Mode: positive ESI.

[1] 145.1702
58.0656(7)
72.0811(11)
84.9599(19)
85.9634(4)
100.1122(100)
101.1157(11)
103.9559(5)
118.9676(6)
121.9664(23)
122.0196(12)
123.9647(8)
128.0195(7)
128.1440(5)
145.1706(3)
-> Likely formula C8H20N2 ([M+H]+, ion C8H21N2+). RT = 0.1 min.
Structure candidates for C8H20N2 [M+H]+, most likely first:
- N,N'-diethylbutane-1,4-diamine, CCNCCCCNCC 0.32
- not listed 0.68

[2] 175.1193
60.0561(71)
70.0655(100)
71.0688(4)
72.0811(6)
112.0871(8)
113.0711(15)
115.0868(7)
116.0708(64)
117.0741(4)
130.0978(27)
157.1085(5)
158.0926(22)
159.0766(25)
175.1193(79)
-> [M+H]+ of Arginine (C6H14N4O2); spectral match. C(CNC(=N)N)CC(N)C(=O)O. RT = 0.2 min

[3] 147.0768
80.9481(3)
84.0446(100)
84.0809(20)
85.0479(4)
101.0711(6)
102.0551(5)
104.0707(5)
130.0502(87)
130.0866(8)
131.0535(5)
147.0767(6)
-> [M+H]+, C5H10N2O3, N=C(O)CCC(N)C(=O)O, Glutamine [level 2]. RT = 0.3 min

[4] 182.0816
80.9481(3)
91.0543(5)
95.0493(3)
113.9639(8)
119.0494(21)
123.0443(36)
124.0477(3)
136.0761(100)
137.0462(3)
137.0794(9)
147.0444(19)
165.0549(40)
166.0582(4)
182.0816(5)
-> Tyrosine, C9H11NO3, [M+H]+, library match (level 2). SMILES NC(Cc1ccc(O)cc1)C(=O)O. RT = 0.3 min

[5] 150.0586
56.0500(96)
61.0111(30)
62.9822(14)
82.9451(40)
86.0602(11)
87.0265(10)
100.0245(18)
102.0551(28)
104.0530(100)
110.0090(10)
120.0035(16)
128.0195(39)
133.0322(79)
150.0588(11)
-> C5H11NO2S, [M+H]+: Methionine or an isomer (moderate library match). CSCCC(N)C(=O)O. RT = 0.3 min

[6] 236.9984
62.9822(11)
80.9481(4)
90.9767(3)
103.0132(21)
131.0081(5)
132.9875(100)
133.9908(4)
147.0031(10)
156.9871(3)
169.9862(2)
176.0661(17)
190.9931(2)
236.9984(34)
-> Unassigned. RT = 0.3 min

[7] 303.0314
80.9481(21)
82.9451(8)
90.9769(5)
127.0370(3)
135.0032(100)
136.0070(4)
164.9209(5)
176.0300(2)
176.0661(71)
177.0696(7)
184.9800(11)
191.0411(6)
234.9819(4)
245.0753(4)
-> Unknown. RT = 0.3 min

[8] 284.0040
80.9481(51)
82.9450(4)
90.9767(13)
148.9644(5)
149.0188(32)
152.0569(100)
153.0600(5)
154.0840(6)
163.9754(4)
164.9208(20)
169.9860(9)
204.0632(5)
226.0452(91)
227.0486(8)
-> Unknown. RT = 0.4 min

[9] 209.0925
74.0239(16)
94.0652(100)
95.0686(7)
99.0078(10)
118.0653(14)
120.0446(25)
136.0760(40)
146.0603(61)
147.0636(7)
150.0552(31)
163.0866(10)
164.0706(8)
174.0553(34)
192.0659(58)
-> C10H12N2O3, seen as [M+H]+. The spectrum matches Kynurenine, C(N)(CC(=O)c1ccccc1N)C(=O)O (MSI level 2). RT = 0.5 min

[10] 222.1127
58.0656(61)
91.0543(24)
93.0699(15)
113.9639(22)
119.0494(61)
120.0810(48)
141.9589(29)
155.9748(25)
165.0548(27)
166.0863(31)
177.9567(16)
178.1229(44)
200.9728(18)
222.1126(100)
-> The ion is C12H16NO3+. RT = 1.0 min

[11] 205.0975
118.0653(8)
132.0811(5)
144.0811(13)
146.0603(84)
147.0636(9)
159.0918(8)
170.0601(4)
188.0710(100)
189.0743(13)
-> Neutral formula C11H12N2O2 ([M+H]+); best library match Tryptophan, SMILES O=C(O)C(N)Cc1c[nH]c2ccccc12. Could also be O=C(O)CNCc1c[nH]c2ccccc12. RT = 1.0 min

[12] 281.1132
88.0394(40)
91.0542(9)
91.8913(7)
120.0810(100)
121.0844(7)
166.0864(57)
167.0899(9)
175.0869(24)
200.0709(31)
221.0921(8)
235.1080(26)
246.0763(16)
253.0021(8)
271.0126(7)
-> C13H16N2O5, [M+H]+: Asp-Phe or an isomer (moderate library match). NC(CC(=O)O)C(=O)NC(Cc1ccccc1)C(=O)O. RT = 1.1 min

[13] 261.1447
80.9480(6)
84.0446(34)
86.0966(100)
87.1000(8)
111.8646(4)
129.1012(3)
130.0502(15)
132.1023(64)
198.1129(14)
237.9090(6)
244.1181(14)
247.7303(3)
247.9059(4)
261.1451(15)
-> Putatively gamma-Glutamylleucine (C11H20N2O5, [M+H]+): CC(C)CC(NC(=O)CCC(N)C(=O)O)C(=O)O No standard was run, so an isomer is possible. RT = 1.2 min

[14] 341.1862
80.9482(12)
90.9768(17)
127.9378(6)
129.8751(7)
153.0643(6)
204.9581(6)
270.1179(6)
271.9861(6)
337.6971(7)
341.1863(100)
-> No confident match or formula. RT = 1.3 min

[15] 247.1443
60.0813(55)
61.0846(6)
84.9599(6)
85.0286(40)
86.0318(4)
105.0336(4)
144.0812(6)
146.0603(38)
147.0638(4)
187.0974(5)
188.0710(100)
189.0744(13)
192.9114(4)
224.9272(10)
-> C14H18N2O2, [M+H]+: Hypaphorine or an isomer (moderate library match). c1(CC(C(=O)[O-])[N+](C)(C)C)c[nH]c2ccccc12. RT = 1.8 min

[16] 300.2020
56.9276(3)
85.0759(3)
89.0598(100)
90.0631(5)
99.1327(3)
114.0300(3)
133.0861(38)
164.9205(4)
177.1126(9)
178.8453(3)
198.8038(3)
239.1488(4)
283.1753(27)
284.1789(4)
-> Best structure, with high confidence: Hexaethylene glycol, OCCOCCOCCOCCOCCOCCO (C12H26O7, [M+NH4]+). RT = 1.9 min.
Structure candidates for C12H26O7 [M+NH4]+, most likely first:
- Hexaethylene glycol, OCCOCCOCCOCCOCCOCCO 0.92
- not listed 0.08

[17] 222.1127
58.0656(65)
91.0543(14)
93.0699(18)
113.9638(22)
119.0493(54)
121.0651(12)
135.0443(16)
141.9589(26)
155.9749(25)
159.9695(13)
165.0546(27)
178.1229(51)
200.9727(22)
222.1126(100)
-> The ion is C12H16NO3+. RT = 1.9 min

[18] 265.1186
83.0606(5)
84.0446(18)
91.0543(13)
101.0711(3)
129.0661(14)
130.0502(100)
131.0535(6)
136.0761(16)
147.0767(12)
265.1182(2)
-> Phenylacetylglutamine, C13H16N2O4, [M+H]+, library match (level 2). SMILES N=C(O)CCC(N=C(O)Cc1ccccc1)C(=O)O No standard was run, so an isomer is possible. RT = 2.0 min

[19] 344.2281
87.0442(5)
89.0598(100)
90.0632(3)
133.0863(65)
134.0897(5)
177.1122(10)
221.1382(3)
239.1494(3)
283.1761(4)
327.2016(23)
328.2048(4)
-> Best structure, with high confidence: heptaethylene glycol, OCCOCCOCCOCCOCCOCCOCCO (C14H30O8, [M+NH4]+). RT = 2.2 min.
Structure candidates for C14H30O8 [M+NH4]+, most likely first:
- heptaethylene glycol, OCCOCCOCCOCCOCCOCCOCCO 0.96
- not listed 0.04

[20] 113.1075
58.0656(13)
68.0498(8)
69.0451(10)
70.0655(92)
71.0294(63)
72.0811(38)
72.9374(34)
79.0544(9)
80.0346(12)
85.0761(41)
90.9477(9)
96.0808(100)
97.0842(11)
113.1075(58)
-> The ion is C6H13N2+. RT = 3.0 min

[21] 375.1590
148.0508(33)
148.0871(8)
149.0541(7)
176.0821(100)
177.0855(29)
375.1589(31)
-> Not annotated. RT = 3.2 min

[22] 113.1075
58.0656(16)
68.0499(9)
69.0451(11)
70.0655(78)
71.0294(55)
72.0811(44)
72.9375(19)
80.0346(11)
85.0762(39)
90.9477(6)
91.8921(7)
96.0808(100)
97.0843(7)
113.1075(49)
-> The ion is C6H13N2+. RT = 3.4 min

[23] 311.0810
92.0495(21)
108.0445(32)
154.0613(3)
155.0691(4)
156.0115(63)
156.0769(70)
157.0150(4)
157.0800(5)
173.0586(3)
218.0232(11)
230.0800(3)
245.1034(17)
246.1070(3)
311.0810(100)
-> Sulfadimethoxine, C12H14N4O4S, [M+H]+, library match (level 2). SMILES O(C)c1nc(NS(=O)(=O)c2ccc(N)cc2)cc(OC)n1 Ambiguous: Sulfadoxine (COc1ncnc(NS(=O)(=O)c2ccc(N)cc2)c1OC) fits too. RT = 3.4 min

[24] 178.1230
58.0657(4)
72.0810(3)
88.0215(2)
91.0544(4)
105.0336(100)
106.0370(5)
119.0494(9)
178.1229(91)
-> The ion is C11H16NO+. RT = 3.6 min

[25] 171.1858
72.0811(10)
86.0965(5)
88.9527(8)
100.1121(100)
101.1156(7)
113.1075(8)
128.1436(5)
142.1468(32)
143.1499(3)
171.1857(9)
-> Likely formula C10H22N2 ([M+H]+, ion C10H23N2+). RT = 3.6 min.
Structure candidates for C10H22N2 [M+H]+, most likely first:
- N,N,N',N'-tetraethylethene-1,2-diamine, CCN(C=CN(CC)CC)CC 0.17
- not listed 0.83

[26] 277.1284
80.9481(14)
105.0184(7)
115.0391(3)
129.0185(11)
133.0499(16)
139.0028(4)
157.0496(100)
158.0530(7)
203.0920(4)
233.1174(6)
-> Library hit: Triethyl citrate; C12H20O7; [M+H]+; CCOC(=O)CC(O)(CC(=O)OCC)C(=O)OCC. RT = 3.6 min

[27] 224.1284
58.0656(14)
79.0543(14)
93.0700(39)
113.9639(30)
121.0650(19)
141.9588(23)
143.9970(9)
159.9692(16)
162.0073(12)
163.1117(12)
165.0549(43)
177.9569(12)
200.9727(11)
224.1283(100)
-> The ion is C12H18NO3+. RT = 3.8 min

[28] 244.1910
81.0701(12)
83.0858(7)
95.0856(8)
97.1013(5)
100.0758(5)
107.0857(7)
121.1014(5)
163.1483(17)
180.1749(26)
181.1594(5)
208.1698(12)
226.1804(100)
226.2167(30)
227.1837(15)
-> Likely formula C13H25NO3 ([M+H]+, ion C13H26NO3+). RT = 3.8 min.
Structure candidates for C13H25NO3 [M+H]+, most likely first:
- 13-amino-13-oxotridecanoic acid, NC(=O)CCCCCCCCCCCC(=O)O (in silico) 0.21
- not listed 0.79

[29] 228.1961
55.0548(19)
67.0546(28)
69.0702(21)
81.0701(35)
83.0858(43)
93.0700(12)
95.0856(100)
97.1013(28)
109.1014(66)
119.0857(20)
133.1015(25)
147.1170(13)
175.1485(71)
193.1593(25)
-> The ion is C13H26NO2+. RT = 4.1 min

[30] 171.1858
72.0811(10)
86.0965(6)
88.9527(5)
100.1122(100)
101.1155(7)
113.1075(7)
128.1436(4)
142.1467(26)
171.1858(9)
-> Likely formula C10H22N2 ([M+H]+, ion C10H23N2+). RT = 4.3 min.
Structure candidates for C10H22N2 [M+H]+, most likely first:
- N,N,N',N'-tetraethylethene-1,2-diamine, CCN(C=CN(CC)CC)CC 0.17
- not listed 0.83

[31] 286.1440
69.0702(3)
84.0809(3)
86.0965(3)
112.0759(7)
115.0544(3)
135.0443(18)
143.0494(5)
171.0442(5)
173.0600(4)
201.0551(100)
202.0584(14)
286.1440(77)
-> C17H19NO3, seen as [M+H]+. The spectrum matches Piperine, C(C=CC(=O)N1CCCCC1)=Cc1ccc2c(c1)OCO2 (MSI level 2). Stereochemistry is not determined. RT = 4.6 min

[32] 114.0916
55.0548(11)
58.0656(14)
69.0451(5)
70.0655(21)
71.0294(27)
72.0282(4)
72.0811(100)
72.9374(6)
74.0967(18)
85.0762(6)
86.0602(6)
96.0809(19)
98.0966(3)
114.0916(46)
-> The ion is C6H12NO+. RT = 4.9 min

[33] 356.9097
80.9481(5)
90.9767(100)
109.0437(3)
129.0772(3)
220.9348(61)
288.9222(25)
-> No annotation. RT = 5.0 min

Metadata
Species: Homo sapiens
Instrument: Q Exactive
Run details: material: serum
Dataset: U19 T1000 Serum Untargeted Metabolomics
Accession: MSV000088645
